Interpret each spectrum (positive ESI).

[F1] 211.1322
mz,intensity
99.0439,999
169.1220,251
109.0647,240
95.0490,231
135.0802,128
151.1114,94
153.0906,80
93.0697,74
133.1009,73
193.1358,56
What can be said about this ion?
The ion is C12H19O3+. Retention time: 116 s.
Annotated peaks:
  169.1220 C10H17O2+ (C2H2O lost)
  153.0906 C9H13O2+ (C3H6O lost)
  151.1114 C10H15O+ (C2H4O2 lost)
  133.1009 C10H13+ (C2H6O3 lost)
  109.0647 C7H9O+
  99.0439 C5H7O2+
  95.0490 C6H7O+
  93.0697 C7H9+

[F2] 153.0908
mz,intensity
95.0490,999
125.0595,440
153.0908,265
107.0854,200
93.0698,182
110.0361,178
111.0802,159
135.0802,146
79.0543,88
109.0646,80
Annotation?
The ion is C9H13O2+. Retention time: 116 s.
Annotated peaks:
  153.0908 C9H13O2+ (precursor)
  125.0595 C7H9O2+ (C2H4 lost)
  111.0802 C7H11O+ (C2H2O lost)
  110.0361 C6H6O2+•
  109.0646 C7H9O+ (C2H4O lost)
  107.0854 C8H11+ (CH2O2 lost)
  95.0490 C6H7O+ (C3H6O lost)
  93.0698 C7H9+ (C2H4O2 lost)
  79.0543 C6H7+ (C3H6O2 lost)

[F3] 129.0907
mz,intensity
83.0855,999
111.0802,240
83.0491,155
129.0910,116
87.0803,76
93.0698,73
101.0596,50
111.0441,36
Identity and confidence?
C7H13O2+; most likely C7H12O2 as [M+H]+. No structure assigned. Class: Lactones. Retention time: 119 s.
Annotated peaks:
  129.0910 C7H13O2+ (precursor)
  111.0802 C7H11O+ (H2O lost)
  101.0596 C5H9O2+ (C2H4 lost)
  93.0698 C7H9+ (2 H2O lost)
  87.0803 C5H11O+ (C2H2O lost)
  83.0855 C6H11+ (CH2O2 lost)
  83.0491 C5H7O+ (C2H6O lost)

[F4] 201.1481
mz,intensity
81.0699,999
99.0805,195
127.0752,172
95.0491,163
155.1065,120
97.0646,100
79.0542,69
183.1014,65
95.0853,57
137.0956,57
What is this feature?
The ion is C11H21O3+. Retention time: 120 s.
Annotated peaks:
  155.1065 C9H15O2+ (C2H6O lost)
  137.0956 C9H13O+ (C2H8O2 lost)
  127.0752 C7H11O2+ (C4H10O lost)
  99.0805 C6H11O+
  97.0646 C6H9O+
  95.0853 C7H11+
  95.0491 C6H7O+
  81.0699 C6H9+
  79.0542 C6H7+

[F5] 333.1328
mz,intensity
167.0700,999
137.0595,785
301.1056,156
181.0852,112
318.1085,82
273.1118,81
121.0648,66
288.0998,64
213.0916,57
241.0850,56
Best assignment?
The ion is C18H21O6+. Retention time: 123 s.
Annotated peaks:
  301.1056 C17H17O5+ (CH4O lost)
  273.1118 C16H17O4+ (C2H4O2 lost)
  241.0850 C15H13O3+ (C3H8O3 lost)
  213.0916 C14H13O2+
  181.0852 C10H13O3+
  167.0700 C9H11O3+
  137.0595 C8H9O2+
  121.0648 C8H9O+

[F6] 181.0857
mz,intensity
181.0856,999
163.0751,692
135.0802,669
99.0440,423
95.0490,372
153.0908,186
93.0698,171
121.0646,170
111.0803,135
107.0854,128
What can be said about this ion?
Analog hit: 3,4-dihydroxyphenylglycol | OCC(O)c1ccc(O)c(O)c1 | [M+H-H2O]+ | delta +28.0313 | +C2H4. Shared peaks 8, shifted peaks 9. That gives C10H13O3+. Treat the relationship as a lead only. Retention time: 124 s.
Annotated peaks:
  181.0856 C10H13O3+ (precursor)
  163.0751 C10H11O2+ (H2O lost)
  153.0908 C9H13O2+ (CO lost)
  121.0646 C8H9O+ (C2H4O2 lost)
  111.0803 C7H11O+ (C3H2O2 lost)
  107.0854 C8H11+ (C2H2O3 lost)
  95.0490 C6H7O+ (C4H6O2 lost)
  93.0698 C7H9+ (C3H4O3 lost)

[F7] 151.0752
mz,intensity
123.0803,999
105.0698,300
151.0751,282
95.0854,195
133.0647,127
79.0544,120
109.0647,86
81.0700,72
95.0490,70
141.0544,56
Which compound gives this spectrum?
The ion is C9H11O2+. Possibly formed in the source. Retention time: 124 s.
Annotated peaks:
  151.0751 C9H11O2+ (precursor)
  133.0647 C9H9O+ (H2O lost)
  109.0647 C7H9O+ (C2H2O lost)
  105.0698 C8H9+ (CH2O2 lost)
  95.0854 C7H11+ (C2O2 lost)
  95.0490 C6H7O+ (C3H4O lost)
  81.0700 C6H9+ (C3H2O2 lost)
  79.0544 C6H7+ (C3H4O2 lost)

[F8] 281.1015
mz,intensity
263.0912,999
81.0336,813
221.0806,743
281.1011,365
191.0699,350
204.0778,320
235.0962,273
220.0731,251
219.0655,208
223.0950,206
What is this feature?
The ion is C14H17O6+. Retention time: 125 s.
Annotated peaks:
  281.1011 C14H17O6+ (precursor)
  263.0912 C14H15O5+ (H2O lost)
  235.0962 C13H15O4+ (CH2O2 lost)
  221.0806 C12H13O4+ (C2H4O2 lost)
  220.0731 C12H12O4+•
  219.0655 C12H11O4+ (C2H6O2 lost)
  204.0778 C12H12O3+•
  191.0699 C11H11O3+ (C3H6O3 lost)
  81.0336 C5H5O+

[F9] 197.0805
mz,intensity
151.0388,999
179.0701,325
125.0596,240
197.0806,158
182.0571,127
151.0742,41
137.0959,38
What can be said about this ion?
The ion is C10H13O4+. Class: Organooxygen compounds. Retention time: 126 s.
Annotated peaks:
  197.0806 C10H13O4+ (precursor)
  182.0571 C9H10O4+•
  179.0701 C10H11O3+ (H2O lost)
  151.0742 C9H11O2+ (CH2O2 lost)
  151.0388 C8H7O3+ (C2H6O lost)
  125.0596 C7H9O2+ (C3H4O2 lost)

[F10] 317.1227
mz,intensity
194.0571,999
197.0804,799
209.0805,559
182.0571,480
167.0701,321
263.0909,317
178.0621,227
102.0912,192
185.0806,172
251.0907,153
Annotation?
C14H21O8+; most likely C14H20O8 as [M+H]+. No structure assigned. Retention time: 126 s.
Annotated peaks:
  263.0909 C14H15O5+ (3 H2O lost)
  251.0907 C13H15O5+ (CH6O3 lost)
  209.0805 C11H13O4+
  197.0804 C10H13O4+
  194.0571 C10H10O4+•
  185.0806 C9H13O4+
  182.0571 C9H10O4+•
  178.0621 C10H10O3+•
  167.0701 C9H11O3+

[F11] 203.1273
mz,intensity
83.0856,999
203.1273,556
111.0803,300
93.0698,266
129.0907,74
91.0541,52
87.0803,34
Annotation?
The ion is C10H19O4+. Retention time: 126 s.
Annotated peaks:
  203.1273 C10H19O4+ (precursor)
  129.0907 C7H13O2+ (C3H6O2 lost)
  111.0803 C7H11O+ (C3H8O3 lost)
  93.0698 C7H9+
  91.0541 C7H7+
  83.0856 C6H11+

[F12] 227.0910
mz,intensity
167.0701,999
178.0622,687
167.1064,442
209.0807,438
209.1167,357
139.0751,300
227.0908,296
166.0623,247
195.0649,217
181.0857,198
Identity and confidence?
The ion is C11H15O5+. Retention time: 127 s.
Annotated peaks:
  227.0908 C11H15O5+ (precursor)
  209.0807 C11H13O4+ (H2O lost)
  195.0649 C10H11O4+ (CH4O lost)
  181.0857 C10H13O3+ (CH2O2 lost)
  178.0622 C10H10O3+•
  167.0701 C9H11O3+ (C2H4O2 lost)
  166.0623 C9H10O3+•
  139.0751 C8H11O2+ (C3H4O3 lost)

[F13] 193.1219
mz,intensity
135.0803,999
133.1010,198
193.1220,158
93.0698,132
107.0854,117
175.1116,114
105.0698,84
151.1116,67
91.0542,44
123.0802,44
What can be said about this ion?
The ion is C12H17O2+. Retention time: 128 s.
Annotated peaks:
  193.1220 C12H17O2+ (precursor)
  175.1116 C12H15O+ (H2O lost)
  151.1116 C10H15O+ (C2H2O lost)
  133.1010 C10H13+ (C2H4O2 lost)
  107.0854 C8H11+ (C4H6O2 lost)
  105.0698 C8H9+ (C4H8O2 lost)
  93.0698 C7H9+
  91.0542 C7H7+

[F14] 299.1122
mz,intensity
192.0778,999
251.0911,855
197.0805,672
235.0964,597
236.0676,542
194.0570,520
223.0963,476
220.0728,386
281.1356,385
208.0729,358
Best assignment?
The ion is C14H19O7+. Retention time: 129 s.
Annotated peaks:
  251.0911 C13H15O5+ (CH4O2 lost)
  236.0676 C12H12O5+•
  235.0964 C13H15O4+ (CH2O2 + H2O lost)
  223.0963 C12H15O4+ (C2H4O3 lost)
  220.0728 C12H12O4+•
  208.0729 C11H12O4+•
  197.0805 C10H13O4+
  194.0570 C10H10O4+•
  192.0778 C11H12O3+•

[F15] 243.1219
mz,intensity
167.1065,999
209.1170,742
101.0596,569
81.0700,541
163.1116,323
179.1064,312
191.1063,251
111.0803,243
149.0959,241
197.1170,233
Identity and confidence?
Level 4: C12H18O5 | [M+H]+. Retention time: 129 s.
Annotated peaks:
  197.1170 C11H17O3+ (CH2O2 lost)
  179.1064 C11H15O2+ (CH2O2 + H2O lost)
  167.1065 C10H15O2+ (C2H4O3 lost)
  163.1116 C11H15O+ (CH4O4 lost)
  149.0959 C10H13O+ (C2H6O4 lost)
  111.0803 C7H11O+
  101.0596 C5H9O2+
  81.0700 C6H9+

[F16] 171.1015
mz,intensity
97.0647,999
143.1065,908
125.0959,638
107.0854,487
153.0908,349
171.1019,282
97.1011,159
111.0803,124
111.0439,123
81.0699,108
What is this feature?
The ion is C9H15O3+. Retention time: 129 s.
Annotated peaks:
  171.1019 C9H15O3+ (precursor)
  153.0908 C9H13O2+ (H2O lost)
  143.1065 C8H15O2+ (CO lost)
  111.0803 C7H11O+ (C2H4O2 lost)
  111.0439 C6H7O2+ (C3H8O lost)
  107.0854 C8H11+ (CH2O2 + H2O lost)
  97.1011 C7H13+ (C2H2O3 lost)
  97.0647 C6H9O+ (C3H6O2 lost)
  81.0699 C6H9+ (C3H6O3 lost)

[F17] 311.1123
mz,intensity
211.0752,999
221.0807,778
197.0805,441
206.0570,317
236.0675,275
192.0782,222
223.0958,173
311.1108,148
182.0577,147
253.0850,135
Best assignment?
Ion formula probably C15H19O7+. Retention time: 130 s.
Annotated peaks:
  311.1108 C15H19O7+ (precursor)
  236.0675 C12H12O5+•
  223.0958 C12H15O4+ (C3H4O3 lost)
  221.0807 C12H13O4+ (C3H6O3 lost)
  211.0752 C14H11O2+
  206.0570 C11H10O4+•
  197.0805 C10H13O4+
  192.0782 C11H12O3+•
  182.0577 C9H10O4+•

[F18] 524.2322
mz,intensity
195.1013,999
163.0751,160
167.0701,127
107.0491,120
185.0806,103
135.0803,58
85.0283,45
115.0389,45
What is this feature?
C22H38NO13+; most likely C22H34O13 as [M+NH4]+. No structure assigned. Retention time: 131 s.
Annotated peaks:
  195.1013 C11H15O3+
  185.0806 C9H13O4+
  167.0701 C9H11O3+
  163.0751 C10H11O2+
  115.0389 C5H7O3+
  107.0491 C7H7O+
  85.0283 C4H5O2+

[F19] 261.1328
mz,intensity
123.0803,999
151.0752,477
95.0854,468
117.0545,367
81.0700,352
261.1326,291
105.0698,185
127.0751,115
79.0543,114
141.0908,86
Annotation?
The ion is C12H21O6+. Retention time: 132 s.
Annotated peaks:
  261.1326 C12H21O6+ (precursor)
  151.0752 C9H11O2+
  141.0908 C8H13O2+
  127.0751 C7H11O2+
  117.0545 C5H9O3+
  105.0698 C8H9+
  95.0854 C7H11+
  81.0700 C6H9+
  79.0543 C6H7+

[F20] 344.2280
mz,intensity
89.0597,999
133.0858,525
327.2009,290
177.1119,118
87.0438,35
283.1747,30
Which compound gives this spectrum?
heptaethylene glycol, OCCOCCOCCOCCOCCOCCOCCO; C14H30O8, [M+NH4]+. No standard was run. Retention time: 132 s.
Possible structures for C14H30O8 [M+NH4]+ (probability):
  96% heptaethylene glycol, OCCOCCOCCOCCOCCOCCOCCO
  4% none of these
Annotated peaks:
  327.2009 C14H31O8+ (NH3 lost)
  177.1119 C8H17O4+
  133.0858 C6H13O3+
  89.0597 C4H9O2+

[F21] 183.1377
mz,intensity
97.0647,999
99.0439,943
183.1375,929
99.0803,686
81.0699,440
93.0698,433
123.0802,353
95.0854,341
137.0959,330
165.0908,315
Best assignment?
The ion is C11H19O2+. Retention time: 134 s.
Annotated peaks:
  183.1375 C11H19O2+ (precursor)
  137.0959 C9H13O+ (C2H6O lost)
  99.0803 C6H11O+ (C5H8O lost)
  99.0439 C5H7O2+ (C6H12 lost)
  97.0647 C6H9O+ (C5H10O lost)
  95.0854 C7H11+ (C4H8O2 lost)
  93.0698 C7H9+ (C4H10O2 lost)
  81.0699 C6H9+

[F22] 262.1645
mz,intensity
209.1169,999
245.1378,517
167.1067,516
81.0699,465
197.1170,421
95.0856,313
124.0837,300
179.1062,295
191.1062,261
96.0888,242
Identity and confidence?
C12H24NO5+; most likely C12H20O5 as [M+NH4]+. No structure assigned. Retention time: 134 s.
Annotated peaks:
  245.1378 C12H21O5+ (NH3 lost)
  209.1169 C12H17O3+ (2 H2O + NH3 lost)
  197.1170 C11H17O3+ (CH7NO2 lost)
  191.1062 C12H15O2+ (H9NO3 lost)
  179.1062 C11H15O2+ (CH9NO3 lost)
  167.1067 C10H15O2+ (C2H9NO3 lost)
  95.0856 C7H11+
  81.0699 C6H9+

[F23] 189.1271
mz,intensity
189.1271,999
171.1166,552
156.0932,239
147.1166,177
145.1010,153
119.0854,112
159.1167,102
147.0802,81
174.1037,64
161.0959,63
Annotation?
The ion is C13H17O+. Retention time: 134 s.
Annotated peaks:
  189.1271 C13H17O+ (precursor)
  174.1037 C12H14O+•
  171.1166 C13H15+ (H2O lost)
  161.0959 C11H13O+ (C2H4 lost)
  159.1167 C12H15+ (CH2O lost)
  156.0932 C12H12+•
  147.1166 C11H15+ (C2H2O lost)
  147.0802 C10H11O+ (C3H6 lost)
  145.1010 C11H13+ (C2H4O lost)
  119.0854 C9H11+ (C4H6O lost)

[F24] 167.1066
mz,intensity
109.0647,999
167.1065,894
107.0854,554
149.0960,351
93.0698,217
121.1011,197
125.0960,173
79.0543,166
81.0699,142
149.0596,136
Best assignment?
The ion is C10H15O2+. Retention time: 136 s.
Annotated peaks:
  167.1065 C10H15O2+ (precursor)
  149.0960 C10H13O+ (H2O lost)
  109.0647 C7H9O+ (C3H6O lost)
  107.0854 C8H11+ (C2H4O2 lost)
  93.0698 C7H9+ (C3H6O2 lost)
  81.0699 C6H9+ (C4H6O2 lost)
  79.0543 C6H7+ (C4H8O2 lost)

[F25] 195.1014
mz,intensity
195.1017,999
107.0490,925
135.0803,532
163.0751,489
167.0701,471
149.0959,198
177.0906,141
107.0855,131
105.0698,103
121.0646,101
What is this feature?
The ion is C11H15O3+. Retention time: 137 s.
Annotated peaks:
  195.1017 C11H15O3+ (precursor)
  177.0906 C11H13O2+ (H2O lost)
  167.0701 C9H11O3+ (C2H4 lost)
  163.0751 C10H11O2+ (CH4O lost)
  149.0959 C10H13O+ (CH2O2 lost)
  121.0646 C8H9O+ (C3H6O2 lost)
  107.0855 C8H11+ (C3H4O3 lost)
  107.0490 C7H7O+ (C4H8O2 lost)
  105.0698 C8H9+ (C3H6O3 lost)

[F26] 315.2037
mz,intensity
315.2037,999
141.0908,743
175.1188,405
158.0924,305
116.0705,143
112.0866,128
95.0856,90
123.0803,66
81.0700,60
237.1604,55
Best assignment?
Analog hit: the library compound | CCCC=CC(=O)NC(CCCNC(=N)N)C(=O)O | [M+H]+ | delta +44.0262 | +C2H4O. 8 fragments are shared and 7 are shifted. Formula C14H26N4O4, [M+H]+. The formula is firmer than the structure. Retention time: 137 s.
Annotated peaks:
  315.2037 C14H27N4O4+ (precursor)
  237.1604 C13H21N2O2+ (CH6N2O2 lost)
  175.1188 C6H15N4O2+
  158.0924 C6H12N3O2+
  141.0908 C8H13O2+
  116.0705 C5H10NO2+
  112.0866 C5H10N3+

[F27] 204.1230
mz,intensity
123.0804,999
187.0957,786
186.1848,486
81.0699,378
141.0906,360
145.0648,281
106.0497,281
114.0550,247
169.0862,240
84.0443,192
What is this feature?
The ion is C9H18NO4+. Retention time: 138 s.
Annotated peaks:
  187.0957 C9H15O4+ (NH3 lost)
  169.0862 C9H13O3+ (H2O + NH3 lost)
  141.0906 C8H13O2+ (CH5NO2 lost)
  81.0699 C6H9+

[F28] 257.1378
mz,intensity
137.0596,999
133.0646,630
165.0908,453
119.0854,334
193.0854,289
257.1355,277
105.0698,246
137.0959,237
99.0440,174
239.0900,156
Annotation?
C13H21O5+; most likely C13H20O5 as [M+H]+. No structure assigned. Retention time: 141 s.
Possible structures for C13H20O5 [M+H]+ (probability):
  17% 2-[4-(3-Hydroxypropyl)-2-methoxyphenoxy]-1,3-propanediol, COc1cc(CCCO)ccc1OC(CO)CO
  83% none of these
Annotated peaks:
  257.1355 C13H21O5+ (precursor)
  193.0854 C11H13O3+ (C2H8O2 lost)
  165.0908 C10H13O2+ (C3H8O3 lost)
  137.0959 C9H13O+
  137.0596 C8H9O2+
  133.0646 C9H9O+
  119.0854 C9H11+
  105.0698 C8H9+
  99.0440 C5H7O2+

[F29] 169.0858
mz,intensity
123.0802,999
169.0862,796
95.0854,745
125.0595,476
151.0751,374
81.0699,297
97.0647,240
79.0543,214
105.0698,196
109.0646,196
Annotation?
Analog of Terrein (CCCC1CC(=O)C(=O)C1=O); mass difference +14.0157, +CH2. (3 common, 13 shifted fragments) Ion C9H13O3+, neutral C9H12O3. Most simply one more CH2 (methylated form or homolog), position undetermined. The scaffold is a hypothesis. Retention time: 142 s.
Annotated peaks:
  169.0862 C9H13O3+ (precursor)
  151.0751 C9H11O2+ (H2O lost)
  125.0595 C7H9O2+ (C2H4O lost)
  109.0646 C7H9O+ (C2H4O2 lost)
  105.0698 C8H9+ (CH2O2 + H2O lost)
  97.0647 C6H9O+ (C3H4O2 lost)
  95.0854 C7H11+ (C2H2O3 lost)
  81.0699 C6H9+ (C3H4O3 lost)
  79.0543 C6H7+ (C3H6O3 lost)

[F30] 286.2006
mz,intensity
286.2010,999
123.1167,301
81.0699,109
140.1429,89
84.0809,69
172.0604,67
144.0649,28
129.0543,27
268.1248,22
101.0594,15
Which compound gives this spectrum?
The ion is C15H28NO4+. Retention time: 142 s.
Annotated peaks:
  286.2010 C15H28NO4+ (precursor)
  172.0604 C7H10NO4+
  144.0649 C6H10NO3+
  140.1429 C9H18N+
  129.0543 C6H9O3+
  123.1167 C9H15+
  101.0594 C5H9O2+
  84.0809 C5H10N+
  81.0699 C6H9+

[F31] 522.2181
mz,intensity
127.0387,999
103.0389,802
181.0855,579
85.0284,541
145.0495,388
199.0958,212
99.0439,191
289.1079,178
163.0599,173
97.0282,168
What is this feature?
C22H36NO13+; most likely C22H32O13 as [M+NH4]+. No structure assigned. Retention time: 143 s.
Annotated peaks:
  199.0958 C10H15O4+
  181.0855 C10H13O3+
  163.0599 C6H11O5+
  145.0495 C6H9O4+
  127.0387 C6H7O3+
  103.0389 C4H7O3+
  99.0439 C5H7O2+
  97.0282 C5H5O2+
  85.0284 C4H5O2+

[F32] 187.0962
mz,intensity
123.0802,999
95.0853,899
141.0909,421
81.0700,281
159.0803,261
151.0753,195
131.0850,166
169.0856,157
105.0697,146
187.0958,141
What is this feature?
C9H15O4+; most likely C9H14O4 as [M+H]+. No structure assigned. Retention time: 144 s.
Annotated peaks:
  187.0958 C9H15O4+ (precursor)
  169.0856 C9H13O3+ (H2O lost)
  151.0753 C9H11O2+ (2 H2O lost)
  141.0909 C8H13O2+ (CH2O2 lost)
  105.0697 C8H9+ (CH6O4 lost)
  95.0853 C7H11+ (C2H4O4 lost)
  81.0700 C6H9+

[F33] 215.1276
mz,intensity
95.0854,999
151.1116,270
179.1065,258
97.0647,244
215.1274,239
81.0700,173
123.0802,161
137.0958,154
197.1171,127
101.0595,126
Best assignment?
The ion is C11H19O4+. Retention time: 144 s.
Annotated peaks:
  215.1274 C11H19O4+ (precursor)
  197.1171 C11H17O3+ (H2O lost)
  179.1065 C11H15O2+ (2 H2O lost)
  151.1116 C10H15O+ (CH2O2 + H2O lost)
  137.0958 C9H13O+ (C2H6O3 lost)
  101.0595 C5H9O2+
  97.0647 C6H9O+
  95.0854 C7H11+
  81.0700 C6H9+

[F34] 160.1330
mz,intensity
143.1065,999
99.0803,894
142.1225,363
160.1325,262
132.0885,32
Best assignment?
The ion is C8H18NO2+. Retention time: 145 s.
Annotated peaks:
  160.1325 C8H18NO2+ (precursor)
  143.1065 C8H15O2+ (NH3 lost)
  142.1225 C8H16NO+ (H2O lost)
  99.0803 C6H11O+ (C2H7NO lost)

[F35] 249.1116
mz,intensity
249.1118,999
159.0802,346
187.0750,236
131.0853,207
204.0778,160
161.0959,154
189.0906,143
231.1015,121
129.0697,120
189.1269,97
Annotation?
The ion is C14H17O4+. Retention time: 145 s.
Annotated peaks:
  249.1118 C14H17O4+ (precursor)
  231.1015 C14H15O3+ (H2O lost)
  204.0778 C12H12O3+•
  189.0906 C12H13O2+ (C2H4O2 lost)
  187.0750 C12H11O2+ (C2H6O2 lost)
  161.0959 C11H13O+ (C3H4O3 lost)
  159.0802 C11H11O+ (C3H6O3 lost)
  131.0853 C10H11+
  129.0697 C10H9+

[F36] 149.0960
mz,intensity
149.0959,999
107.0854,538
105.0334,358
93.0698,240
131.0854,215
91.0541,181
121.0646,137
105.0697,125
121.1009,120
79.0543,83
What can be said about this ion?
The ion is C10H13O+. Retention time: 145 s.
Annotated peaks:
  149.0959 C10H13O+ (precursor)
  131.0854 C10H11+ (H2O lost)
  121.0646 C8H9O+ (C2H4 lost)
  107.0854 C8H11+ (C2H2O lost)
  105.0697 C8H9+ (C2H4O lost)
  105.0334 C7H5O+ (C3H8 lost)
  93.0698 C7H9+ (C3H4O lost)
  91.0541 C7H7+ (C3H6O lost)
  79.0543 C6H7+ (C4H6O lost)

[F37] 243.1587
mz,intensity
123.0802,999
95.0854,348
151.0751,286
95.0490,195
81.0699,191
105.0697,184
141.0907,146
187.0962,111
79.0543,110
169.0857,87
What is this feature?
C13H23O4+; most likely C13H22O4 as [M+H]+. No structure assigned. Retention time: 145 s.
Annotated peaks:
  187.0962 C9H15O4+ (C4H8 lost)
  169.0857 C9H13O3+ (C4H10O lost)
  141.0907 C8H13O2+
  105.0697 C8H9+
  95.0854 C7H11+
  95.0490 C6H7O+
  81.0699 C6H9+
  79.0543 C6H7+

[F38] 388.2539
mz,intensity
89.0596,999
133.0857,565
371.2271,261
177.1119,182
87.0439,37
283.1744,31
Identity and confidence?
Octaethylene glycol, OCCOCCOCCOCCOCCOCCOCCOCCO; C16H34O9, [M+NH4]+. No standard was run. Class: Organooxygen compounds. Retention time: 145 s.
Possible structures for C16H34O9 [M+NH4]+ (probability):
  91% Octaethylene glycol, OCCOCCOCCOCCOCCOCCOCCOCCO
  9% none of these
Annotated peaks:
  371.2271 C16H35O9+ (NH3 lost)
  177.1119 C8H17O4+
  133.0857 C6H13O3+
  89.0596 C4H9O2+

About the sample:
Organism listed for the study: Homo sapiens
Instrument: Q Exactive
Setting: house
Material: surface swab
Extract: ethanol
Study: Homechem LCMS data
Tags: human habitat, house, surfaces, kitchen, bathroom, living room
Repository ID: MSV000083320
